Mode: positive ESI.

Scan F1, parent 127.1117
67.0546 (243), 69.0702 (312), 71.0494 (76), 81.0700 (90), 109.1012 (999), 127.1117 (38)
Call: Composition C8H15O+; not identified further. Observed at 3.9 min.
Peak formulas, by exact mass: 67.0546 C5H7+ loss of C3H8O; 69.0702 C5H9+ loss of C3H6O; 71.0494 C4H7O+ loss of C4H8; 81.0700 C6H9+ loss of C2H6O; 109.1012 C8H13+ loss of H2O; 127.1117 C8H15O+ precursor

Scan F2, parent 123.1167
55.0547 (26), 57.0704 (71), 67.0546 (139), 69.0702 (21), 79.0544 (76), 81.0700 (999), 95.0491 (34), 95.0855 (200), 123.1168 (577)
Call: Composition C9H15+; not identified further. Observed at 3.9 min.
Peak formulas, by exact mass: 57.0704 C4H9+ loss of C5H6; 67.0546 C5H7+ loss of C4H8; 79.0544 C6H7+ loss of C3H8; 81.0700 C6H9+ loss of C3H6; 95.0855 C7H11+ loss of C2H4; 123.1168 C9H15+ precursor

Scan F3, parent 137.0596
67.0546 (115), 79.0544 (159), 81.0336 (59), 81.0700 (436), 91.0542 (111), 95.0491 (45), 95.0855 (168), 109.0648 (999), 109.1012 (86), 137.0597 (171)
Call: Composition C8H9O2+; not identified further. Observed at 3.9 min.
Peak formulas, by exact mass: 67.0546 C5H7+ loss of C3H2O2; 79.0544 C6H7+ loss of C2H2O2; 81.0336 C5H5O+ loss of C3H4O; 81.0700 C6H9+ loss of C2O2; 91.0542 C7H7+ loss of CH2O2; 95.0491 C6H7O+ loss of C2H2O; 109.0648 C7H9O+ loss of CO; 137.0597 C8H9O2+ precursor

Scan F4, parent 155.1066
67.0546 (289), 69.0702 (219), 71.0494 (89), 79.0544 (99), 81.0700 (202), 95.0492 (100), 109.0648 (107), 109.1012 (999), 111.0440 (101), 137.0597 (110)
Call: Ion C9H15O2+, likely [M+H]+ of C9H14O2; structure open. Observed at 3.9 min.
Peak formulas, by exact mass: 67.0546 C5H7+ loss of C4H8O2; 69.0702 C5H9+ loss of C4H6O2; 71.0494 C4H7O+ loss of C5H8O; 79.0544 C6H7+ loss of C3H8O2; 81.0700 C6H9+ loss of C3H6O2; 95.0492 C6H7O+ loss of C3H8O; 109.0648 C7H9O+ loss of C2H6O; 109.1012 C8H13+ loss of CH2O2; 111.0440 C6H7O2+ loss of C3H8

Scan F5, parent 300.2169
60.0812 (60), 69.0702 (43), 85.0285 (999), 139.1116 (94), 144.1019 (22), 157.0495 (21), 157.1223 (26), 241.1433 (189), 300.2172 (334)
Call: acylcarnitine; CAR 9:1; C16H29NO4; [M+H]+. Observed at 3.9 min.
Peak formulas, by exact mass: 60.0812 C3H10N+; 69.0702 C5H9+; 85.0285 C4H5O2+; 139.1116 C9H15O+; 241.1433 C13H21O4+ loss of C3H9N; 300.2172 C16H30NO4+ precursor

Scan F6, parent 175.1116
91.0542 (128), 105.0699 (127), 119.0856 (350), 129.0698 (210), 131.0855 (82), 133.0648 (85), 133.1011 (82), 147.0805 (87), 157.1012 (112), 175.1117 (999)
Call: Composition C12H15O+; not identified further. Observed at 3.9 min.
Peak formulas, by exact mass: 91.0542 C7H7+ loss of C5H8O; 105.0699 C8H9+ loss of C4H6O; 119.0856 C9H11+ loss of C3H4O; 129.0698 C10H9+ loss of C2H6O; 133.0648 C9H9O+ loss of C3H6; 147.0805 C10H11O+ loss of C2H4; 157.1012 C12H13+ loss of H2O; 175.1117 C12H15O+ precursor

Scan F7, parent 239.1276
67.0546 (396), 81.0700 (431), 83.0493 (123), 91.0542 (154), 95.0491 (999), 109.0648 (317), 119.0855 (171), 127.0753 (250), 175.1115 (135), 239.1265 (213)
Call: Composition C13H19O4+; not identified further. Observed at 3.9 min.
Peak formulas, by exact mass: 67.0546 C5H7+; 81.0700 C6H9+; 83.0493 C5H7O+; 91.0542 C7H7+; 95.0491 C6H7O+; 109.0648 C7H9O+; 119.0855 C9H11+; 127.0753 C7H11O2+; 175.1115 C12H15O+ loss of CH2O2 + H2O; 239.1265 C13H19O4+ precursor

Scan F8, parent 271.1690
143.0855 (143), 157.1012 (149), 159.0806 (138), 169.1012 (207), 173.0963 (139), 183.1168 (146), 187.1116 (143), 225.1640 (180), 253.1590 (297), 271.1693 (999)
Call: Composition C18H23O2+; not identified further. Observed at 4.0 min.
Peak formulas, by exact mass: 143.0855 C11H11+; 157.1012 C12H13+; 159.0806 C11H11O+; 169.1012 C13H13+; 173.0963 C12H13O+ loss of C6H10O; 183.1168 C14H15+ loss of C4H8O2; 187.1116 C13H15O+ loss of C5H8O; 225.1640 C17H21+ loss of CH2O2; 253.1590 C18H21O+ loss of H2O; 271.1693 C18H23O2+ precursor

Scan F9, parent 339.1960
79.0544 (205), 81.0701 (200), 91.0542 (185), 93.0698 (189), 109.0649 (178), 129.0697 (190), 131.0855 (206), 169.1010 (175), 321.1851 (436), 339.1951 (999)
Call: Composition C22H27O3+; not identified further. Observed at 4.0 min.
Peak formulas, by exact mass: 79.0544 C6H7+; 81.0701 C6H9+; 91.0542 C7H7+; 93.0698 C7H9+; 109.0649 C7H9O+; 129.0697 C10H9+; 169.1010 C13H13+; 321.1851 C22H25O2+ loss of H2O; 339.1951 C22H27O3+ precursor

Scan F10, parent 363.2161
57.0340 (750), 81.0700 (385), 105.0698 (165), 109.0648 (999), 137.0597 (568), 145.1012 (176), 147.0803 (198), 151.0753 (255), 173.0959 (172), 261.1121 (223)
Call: Composition C21H31O5+; not identified further. Observed at 4.0 min.
Peak formulas, by exact mass: 57.0340 C3H5O+; 81.0700 C6H9+; 105.0698 C8H9+; 109.0648 C7H9O+; 137.0597 C8H9O2+; 147.0803 C10H11O+; 151.0753 C9H11O2+; 173.0959 C12H13O+; 261.1121 C15H17O4+

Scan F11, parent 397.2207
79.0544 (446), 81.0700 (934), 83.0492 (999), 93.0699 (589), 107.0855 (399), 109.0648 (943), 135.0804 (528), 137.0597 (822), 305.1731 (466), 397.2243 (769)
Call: Best formula C21H32O7 as [M+H]+; not identified further. Observed at 4.0 min.
Peak formulas, by exact mass: 79.0544 C6H7+; 81.0700 C6H9+; 83.0492 C5H7O+; 93.0699 C7H9+; 107.0855 C8H11+; 109.0648 C7H9O+; 137.0597 C8H9O2+; 397.2243 C21H33O7+ precursor

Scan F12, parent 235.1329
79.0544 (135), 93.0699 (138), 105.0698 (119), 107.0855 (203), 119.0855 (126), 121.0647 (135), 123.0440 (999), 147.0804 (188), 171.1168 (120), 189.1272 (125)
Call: Composition C14H19O3+; not identified further. Observed at 4.0 min.
Peak formulas, by exact mass: 79.0544 C6H7+; 93.0699 C7H9+; 105.0698 C8H9+; 107.0855 C8H11+; 119.0855 C9H11+; 121.0647 C8H9O+; 123.0440 C7H7O2+; 147.0804 C10H11O+ loss of C4H8O2; 171.1168 C13H15+ loss of CH2O2 + H2O; 189.1272 C13H17O+ loss of CH2O2

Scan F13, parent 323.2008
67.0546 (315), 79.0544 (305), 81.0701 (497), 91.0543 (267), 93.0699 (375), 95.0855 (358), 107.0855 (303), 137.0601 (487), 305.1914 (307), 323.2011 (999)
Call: Composition C22H27O2+; not identified further. Observed at 4.1 min.
Peak formulas, by exact mass: 67.0546 C5H7+; 79.0544 C6H7+; 81.0701 C6H9+; 91.0543 C7H7+; 93.0699 C7H9+; 95.0855 C7H11+; 107.0855 C8H11+; 137.0601 C8H9O2+; 323.2011 C22H27O2+ precursor

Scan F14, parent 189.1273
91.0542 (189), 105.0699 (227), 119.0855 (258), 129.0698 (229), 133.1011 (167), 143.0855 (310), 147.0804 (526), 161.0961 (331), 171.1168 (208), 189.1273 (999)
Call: Composition C13H17O+; not identified further. Observed at 4.1 min.
Peak formulas, by exact mass: 91.0542 C7H7+ loss of C6H10O; 105.0699 C8H9+ loss of C5H8O; 119.0855 C9H11+ loss of C4H6O; 129.0698 C10H9+ loss of C3H8O; 143.0855 C11H11+ loss of C2H6O; 147.0804 C10H11O+ loss of C3H6; 161.0961 C11H13O+ loss of C2H4; 171.1168 C13H15+ loss of H2O; 189.1273 C13H17O+ precursor

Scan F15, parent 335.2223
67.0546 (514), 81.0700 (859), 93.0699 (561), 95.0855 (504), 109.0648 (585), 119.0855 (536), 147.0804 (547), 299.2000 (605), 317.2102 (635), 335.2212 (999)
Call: Composition C20H31O4+; not identified further. Observed at 4.1 min.
Peak formulas, by exact mass: 67.0546 C5H7+; 81.0700 C6H9+; 93.0699 C7H9+; 95.0855 C7H11+; 109.0648 C7H9O+; 119.0855 C9H11+; 147.0804 C10H11O+; 299.2000 C20H27O2+ loss of 2 H2O; 317.2102 C20H29O3+ loss of H2O; 335.2212 C20H31O4+ precursor

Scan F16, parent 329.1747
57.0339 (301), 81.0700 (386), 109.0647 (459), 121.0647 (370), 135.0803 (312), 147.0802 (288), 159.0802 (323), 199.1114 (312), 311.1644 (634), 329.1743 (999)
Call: Composition C20H25O4+; not identified further. Observed at 4.1 min.
Peak formulas, by exact mass: 57.0339 C3H5O+; 81.0700 C6H9+; 109.0647 C7H9O+; 121.0647 C8H9O+; 147.0802 C10H11O+; 159.0802 C11H11O+; 199.1114 C14H15O+; 311.1644 C20H23O3+ loss of H2O; 329.1743 C20H25O4+ precursor

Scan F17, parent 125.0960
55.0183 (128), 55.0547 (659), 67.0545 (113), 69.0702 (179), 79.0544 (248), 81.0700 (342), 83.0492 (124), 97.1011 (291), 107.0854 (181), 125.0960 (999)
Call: Composition C8H13O+; not identified further. Observed at 4.1 min.
Peak formulas, by exact mass: 55.0183 C3H3O+ loss of C5H10; 55.0547 C4H7+ loss of C4H6O; 67.0545 C5H7+ loss of C3H6O; 69.0702 C5H9+ loss of C3H4O; 79.0544 C6H7+ loss of C2H6O; 81.0700 C6H9+ loss of C2H4O; 83.0492 C5H7O+ loss of C3H6; 97.1011 C7H13+ loss of CO; 107.0854 C8H11+ loss of H2O; 125.0960 C8H13O+ precursor

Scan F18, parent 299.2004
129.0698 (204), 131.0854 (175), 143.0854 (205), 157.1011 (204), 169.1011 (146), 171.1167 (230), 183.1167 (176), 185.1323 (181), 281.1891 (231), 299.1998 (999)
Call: Composition C20H27O2+; not identified further. Observed at 4.2 min.
Peak formulas, by exact mass: 129.0698 C10H9+; 143.0854 C11H11+; 157.1011 C12H13+; 169.1011 C13H13+; 171.1167 C13H15+; 183.1167 C14H15+; 185.1323 C14H17+; 281.1891 C20H25O+ loss of H2O; 299.1998 C20H27O2+ precursor

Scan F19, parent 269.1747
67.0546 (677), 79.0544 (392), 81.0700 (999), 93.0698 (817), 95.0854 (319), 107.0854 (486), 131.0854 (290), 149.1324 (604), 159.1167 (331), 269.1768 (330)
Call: Composition C15H25O4+; not identified further. Observed at 4.2 min.
Peak formulas, by exact mass: 67.0546 C5H7+; 79.0544 C6H7+; 81.0700 C6H9+; 93.0698 C7H9+; 95.0854 C7H11+; 107.0854 C8H11+; 149.1324 C11H17+; 159.1167 C12H15+; 269.1768 C15H25O4+ precursor

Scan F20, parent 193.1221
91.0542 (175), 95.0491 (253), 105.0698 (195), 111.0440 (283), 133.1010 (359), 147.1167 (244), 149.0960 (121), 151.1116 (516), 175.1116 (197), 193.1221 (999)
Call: Composition C12H17O2+; not identified further. Observed at 4.2 min.
Peak formulas, by exact mass: 91.0542 C7H7+; 95.0491 C6H7O+ loss of C6H10O; 105.0698 C8H9+ loss of C4H8O2; 111.0440 C6H7O2+ loss of C6H10; 147.1167 C11H15+ loss of CH2O2; 149.0960 C10H13O+ loss of C2H4O; 151.1116 C10H15O+ loss of C2H2O; 175.1116 C12H15O+ loss of H2O; 193.1221 C12H17O2+ precursor

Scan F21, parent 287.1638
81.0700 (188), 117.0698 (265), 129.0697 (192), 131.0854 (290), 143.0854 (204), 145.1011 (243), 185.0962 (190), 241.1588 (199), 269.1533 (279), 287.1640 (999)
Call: Composition C18H23O3+; not identified further. Observed at 4.2 min.
Peak formulas, by exact mass: 81.0700 C6H9+; 117.0698 C9H9+; 129.0697 C10H9+; 143.0854 C11H11+; 185.0962 C13H13O+; 241.1588 C17H21O+ loss of CH2O2; 269.1533 C18H21O2+ loss of H2O; 287.1640 C18H23O3+ precursor

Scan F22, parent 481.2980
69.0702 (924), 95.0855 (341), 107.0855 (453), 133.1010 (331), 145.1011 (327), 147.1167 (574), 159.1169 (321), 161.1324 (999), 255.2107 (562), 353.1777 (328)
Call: The ion is best explained as C27H45O5S+. Observed at 4.2 min.
Peak formulas, by exact mass: 69.0702 C5H9+; 95.0855 C7H11+; 107.0855 C8H11+; 147.1167 C11H15+; 159.1169 C12H15+; 161.1324 C12H17+; 255.2107 C19H27+; 353.1777 C19H29O4S+

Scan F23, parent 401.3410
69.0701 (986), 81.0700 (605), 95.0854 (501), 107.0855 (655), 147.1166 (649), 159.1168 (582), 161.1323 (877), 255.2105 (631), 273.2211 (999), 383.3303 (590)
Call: Composition C27H45O2+; not identified further. Class: Steroids and steroid derivatives. Observed at 4.2 min.
Peak formulas, by exact mass: 69.0701 C5H9+; 81.0700 C6H9+; 95.0854 C7H11+; 107.0855 C8H11+; 147.1166 C11H15+; 159.1168 C12H15+; 161.1323 C12H17+; 255.2105 C19H27+; 273.2211 C19H29O+; 383.3303 C27H43O+ loss of H2O

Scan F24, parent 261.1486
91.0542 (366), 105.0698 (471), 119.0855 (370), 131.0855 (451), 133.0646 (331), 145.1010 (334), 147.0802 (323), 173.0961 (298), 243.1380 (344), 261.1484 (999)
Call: Composition C16H21O3+; not identified further. Observed at 4.3 min.
Peak formulas, by exact mass: 91.0542 C7H7+; 105.0698 C8H9+; 119.0855 C9H11+; 133.0646 C9H9O+; 147.0802 C10H11O+; 173.0961 C12H13O+ loss of C4H8O2; 243.1380 C16H19O2+ loss of H2O; 261.1484 C16H21O3+ precursor

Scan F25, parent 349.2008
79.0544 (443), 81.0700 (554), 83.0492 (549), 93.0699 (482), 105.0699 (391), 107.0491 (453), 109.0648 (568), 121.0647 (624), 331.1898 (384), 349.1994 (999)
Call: Composition C20H29O5+; not identified further. Observed at 4.3 min.
Peak formulas, by exact mass: 79.0544 C6H7+; 81.0700 C6H9+; 83.0492 C5H7O+; 93.0699 C7H9+; 105.0699 C8H9+; 107.0491 C7H7O+; 109.0648 C7H9O+; 121.0647 C8H9O+; 331.1898 C20H27O4+ loss of H2O; 349.1994 C20H29O5+ precursor

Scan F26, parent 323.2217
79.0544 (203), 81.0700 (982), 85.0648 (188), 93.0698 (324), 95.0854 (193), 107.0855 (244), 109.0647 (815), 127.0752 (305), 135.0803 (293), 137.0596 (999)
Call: Composition C19H31O4+; not identified further. Observed at 4.3 min.
Peak formulas, by exact mass: 79.0544 C6H7+; 81.0700 C6H9+; 85.0648 C5H9O+; 93.0698 C7H9+; 95.0854 C7H11+; 107.0855 C8H11+; 109.0647 C7H9O+; 127.0752 C7H11O2+; 137.0596 C8H9O2+

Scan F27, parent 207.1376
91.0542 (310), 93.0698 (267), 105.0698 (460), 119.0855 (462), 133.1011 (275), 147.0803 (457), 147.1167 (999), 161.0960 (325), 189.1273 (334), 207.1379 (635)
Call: Composition C13H19O2+; not identified further. Observed at 4.3 min.
Peak formulas, by exact mass: 91.0542 C7H7+; 93.0698 C7H9+; 105.0698 C8H9+; 119.0855 C9H11+ loss of C4H8O2; 147.0803 C10H11O+ loss of C3H8O; 147.1167 C11H15+ loss of C2H4O2; 161.0960 C11H13O+ loss of C2H6O; 189.1273 C13H17O+ loss of H2O; 207.1379 C13H19O2+ precursor

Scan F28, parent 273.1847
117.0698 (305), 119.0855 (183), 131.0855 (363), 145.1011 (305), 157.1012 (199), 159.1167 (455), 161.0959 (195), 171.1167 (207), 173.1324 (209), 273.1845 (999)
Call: Composition C18H25O2+; not identified further. Observed at 4.3 min.
Peak formulas, by exact mass: 117.0698 C9H9+; 119.0855 C9H11+; 157.1012 C12H13+; 159.1167 C12H15+; 161.0959 C11H13O+; 171.1167 C13H15+; 173.1324 C13H17+; 273.1845 C18H25O2+ precursor

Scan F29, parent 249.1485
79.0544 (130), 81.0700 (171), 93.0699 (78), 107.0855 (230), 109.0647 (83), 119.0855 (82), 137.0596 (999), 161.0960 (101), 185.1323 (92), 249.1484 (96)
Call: Ion C15H21O3+, likely [M+H]+ of C15H20O3; structure open. Observed at 4.3 min.
Peak formulas, by exact mass: 79.0544 C6H7+; 81.0700 C6H9+; 93.0699 C7H9+; 107.0855 C8H11+; 109.0647 C7H9O+; 119.0855 C9H11+; 137.0596 C8H9O2+; 161.0960 C11H13O+ loss of C4H8O2; 185.1323 C14H17+ loss of CH2O2 + H2O; 249.1484 C15H21O3+ precursor

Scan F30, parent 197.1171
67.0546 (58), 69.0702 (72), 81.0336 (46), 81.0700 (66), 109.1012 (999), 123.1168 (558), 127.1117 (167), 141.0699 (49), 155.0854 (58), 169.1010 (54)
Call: Composition C11H17O3+; not identified further. Observed at 4.4 min.
Peak formulas, by exact mass: 67.0546 C5H7+; 69.0702 C5H9+; 81.0336 C5H5O+; 81.0700 C6H9+; 109.1012 C8H13+ loss of C3H4O3; 123.1168 C9H15+ loss of C2H2O3; 127.1117 C8H15O+ loss of C3H2O2

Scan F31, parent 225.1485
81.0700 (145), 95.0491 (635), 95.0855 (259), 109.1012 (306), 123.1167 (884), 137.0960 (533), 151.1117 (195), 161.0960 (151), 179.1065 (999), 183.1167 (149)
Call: Composition C13H21O3+; not identified further. Observed at 4.4 min.
Peak formulas, by exact mass: 81.0700 C6H9+; 95.0491 C6H7O+; 95.0855 C7H11+; 109.1012 C8H13+; 123.1167 C9H15+; 137.0960 C9H13O+ loss of C4H8O2; 151.1117 C10H15O+ loss of C3H6O2; 161.0960 C11H13O+ loss of C2H8O2; 179.1065 C11H15O2+ loss of C2H6O

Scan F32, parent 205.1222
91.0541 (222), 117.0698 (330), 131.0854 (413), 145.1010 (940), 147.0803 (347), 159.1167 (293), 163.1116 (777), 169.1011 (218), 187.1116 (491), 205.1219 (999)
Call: Composition C13H17O2+; not identified further. Observed at 4.4 min.
Peak formulas, by exact mass: 91.0541 C7H7+; 117.0698 C9H9+ loss of C4H8O2; 147.0803 C10H11O+ loss of C3H6O; 159.1167 C12H15+ loss of CH2O2; 163.1116 C11H15O+ loss of C2H2O; 169.1011 C13H13+ loss of 2 H2O; 187.1116 C13H15O+ loss of H2O; 205.1219 C13H17O2+ precursor

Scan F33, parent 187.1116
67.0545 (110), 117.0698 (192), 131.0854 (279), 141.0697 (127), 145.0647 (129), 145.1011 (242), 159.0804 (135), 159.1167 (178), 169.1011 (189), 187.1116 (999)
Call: Composition C13H15O+; not identified further. Observed at 4.4 min.
Peak formulas, by exact mass: 67.0545 C5H7+; 117.0698 C9H9+ loss of C4H6O; 141.0697 C11H9+ loss of C2H6O; 145.0647 C10H9O+ loss of C3H6; 159.0804 C11H11O+ loss of C2H4; 159.1167 C12H15+ loss of CO; 169.1011 C13H13+ loss of H2O; 187.1116 C13H15O+ precursor

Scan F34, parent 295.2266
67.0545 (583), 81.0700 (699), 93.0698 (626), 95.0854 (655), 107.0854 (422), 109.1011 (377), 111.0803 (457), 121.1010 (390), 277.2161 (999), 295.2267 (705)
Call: Composition C18H31O3+; not identified further. Observed at 4.4 min.
Peak formulas, by exact mass: 67.0545 C5H7+; 81.0700 C6H9+; 93.0698 C7H9+; 95.0854 C7H11+; 107.0854 C8H11+; 109.1011 C8H13+; 111.0803 C7H11O+; 277.2161 C18H29O2+ loss of H2O; 295.2267 C18H31O3+ precursor

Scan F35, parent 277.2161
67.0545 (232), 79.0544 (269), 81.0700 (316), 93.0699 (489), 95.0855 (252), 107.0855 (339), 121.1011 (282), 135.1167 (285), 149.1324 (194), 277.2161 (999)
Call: Composition C18H29O2+; not identified further. Observed at 4.4 min.
Peak formulas, by exact mass: 67.0545 C5H7+; 79.0544 C6H7+; 81.0700 C6H9+; 93.0699 C7H9+; 95.0855 C7H11+; 107.0855 C8H11+; 135.1167 C10H15+; 149.1324 C11H17+; 277.2161 C18H29O2+ precursor

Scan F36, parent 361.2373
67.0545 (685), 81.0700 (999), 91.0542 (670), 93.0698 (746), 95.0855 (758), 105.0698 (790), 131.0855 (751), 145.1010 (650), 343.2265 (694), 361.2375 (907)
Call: Composition C22H33O4+; not identified further. Observed at 4.4 min.
Peak formulas, by exact mass: 67.0545 C5H7+; 81.0700 C6H9+; 91.0542 C7H7+; 93.0698 C7H9+; 95.0855 C7H11+; 105.0698 C8H9+; 343.2265 C22H31O3+ loss of H2O; 361.2375 C22H33O4+ precursor
Structure candidates for C22H32O4 [M+H]+, most likely first: Iloprost, CC#CCC(C)C(O)C=CC1C(O)CC2CC(=CCCCC(=O)O)CC21, p=0.15; not listed, p=0.85

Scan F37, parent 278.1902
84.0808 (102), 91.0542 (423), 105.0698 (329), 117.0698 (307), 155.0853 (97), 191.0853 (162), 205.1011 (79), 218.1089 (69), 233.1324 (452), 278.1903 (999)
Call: Amitriptyline, C20H23N, [M+H]+, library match (level 2). SMILES CN(C)CCC=C1c2ccccc2CCc2ccccc21. Belongs to Benzenoids > Dibenzocycloheptenes. Observed at 4.4 min.
Peak formulas, by exact mass: 84.0808 C5H10N+; 91.0542 C7H7+ benzyl/tropylium; 105.0698 C8H9+; 117.0698 C9H9+; 155.0853 C12H11+; 191.0853 C15H11+ loss of C5H13N; 205.1011 C16H13+ (*C=C1c2ccccc2CCc2ccccc21); 218.1089 C17H14+•; 233.1324 C18H17+ loss of C2H7N; 278.1903 C20H24N+ precursor

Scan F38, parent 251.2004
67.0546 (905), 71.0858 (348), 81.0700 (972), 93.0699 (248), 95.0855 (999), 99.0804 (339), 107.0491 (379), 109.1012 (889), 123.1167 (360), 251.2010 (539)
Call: Composition C16H27O2+; not identified further. Class: Fatty Acyls. Observed at 4.5 min.
Peak formulas, by exact mass: 67.0546 C5H7+; 71.0858 C5H11+; 81.0700 C6H9+; 93.0699 C7H9+; 95.0855 C7H11+; 99.0804 C6H11O+; 107.0491 C7H7O+; 109.1012 C8H13+; 123.1167 C9H15+; 251.2010 C16H27O2+ precursor

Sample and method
Source given for the study: environmental samples
Acquired on: Q Exactive
This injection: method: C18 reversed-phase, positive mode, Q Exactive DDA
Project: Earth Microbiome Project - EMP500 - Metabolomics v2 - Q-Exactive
